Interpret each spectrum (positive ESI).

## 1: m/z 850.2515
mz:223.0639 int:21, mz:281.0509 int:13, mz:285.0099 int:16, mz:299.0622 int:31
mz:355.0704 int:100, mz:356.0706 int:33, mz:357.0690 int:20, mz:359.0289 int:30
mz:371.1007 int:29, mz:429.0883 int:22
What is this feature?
Unknown. Eluted at 10.9 min.

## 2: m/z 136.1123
mz:106.0656 int:11 (C7H8N+ loss of C2H6), mz:120.0808 int:26 (C8H10N+ loss of CH4), mz:121.0881 int:100 (C8H11N+•), mz:122.0905 int:8
mz:136.1109 int:35 (C9H14N+ (precursor))
What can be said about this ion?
Composition C9H14N+; not identified further. Eluted at 13.1 min.

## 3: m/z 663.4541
mz:383.1425 int:14, mz:439.2038 int:42 (C26H32O4P+), mz:440.2084 int:13, mz:495.2665 int:100 (C30H40O4P+)
mz:496.2679 int:29, mz:551.3299 int:74 (C34H48O4P+), mz:552.3340 int:31, mz:607.3918 int:41 (C38H56O4P+ loss of C4H8)
mz:608.3930 int:25, mz:663.4531 int:21 (C42H64O4P+ (precursor))
Which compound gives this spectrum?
[M+H]+, C42H63O4P, CC(C)(C)c1ccc(OP(=O)(Oc2ccc(C(C)(C)C)cc2C(C)(C)C)Oc2ccc(C(C)(C)C)cc2C(C)(C)C)c(C(C)(C)C)c1, Tris(2,4-di-tert-butylphenyl)phosphate [level 2]. Eluted at 11.7 min.

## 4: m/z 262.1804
mz:123.0432 int:9 (C7H7O2+), mz:146.0718 int:9 (C10H10O+•), mz:147.0793 int:15 (C10H11O+), mz:149.0593 int:18 (C9H9O2+)
mz:161.0952 int:37 (C11H13O+), mz:164.1064 int:11 (C10H14NO+ loss of C6H10O), mz:179.1060 int:16 (C11H15O2+ loss of C5H9N), mz:189.0906 int:31 (C12H13O2+ loss of C4H11N)
mz:220.1712 int:13, mz:262.1802 int:100 (C16H24NO2+ (precursor))
Annotation?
Composition C16H24NO2+; not identified further. Eluted at 13.1 min.

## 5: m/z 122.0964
mz:77.0381 int:3 (C6H5+ loss of C2H7N), mz:79.0546 int:14 (C6H7+ loss of C2H5N), mz:80.0601 int:2, mz:81.0694 int:3 (C6H9+ loss of C2H3N)
mz:105.0437 int:3, mz:106.0649 int:25 (C7H8N+ loss of CH4), mz:107.0728 int:24 (C7H9N+•), mz:108.0759 int:2
mz:120.0800 int:10, mz:122.0959 int:100 (C8H12N+ (precursor))
Identity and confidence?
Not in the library, but it fragments like 3,5-Dimethylpyridine (Cc1cncc(C)c1) offset by +14.0157 = +CH2. Likely C8H11N, observed as [M+H]+. Likely change: one more CH2 (methylated form or homolog). Treat the relationship as a lead only. Eluted at 13.2 min.

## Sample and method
Organism: Homo sapiens
Instrument: maXis
Sample metadata: material: blood plasma; method: C18 reverse phase, positive ESI, Bruker maXis Impact HD; clinical group: AIDS; extract: ethanol-water (9:1)
Data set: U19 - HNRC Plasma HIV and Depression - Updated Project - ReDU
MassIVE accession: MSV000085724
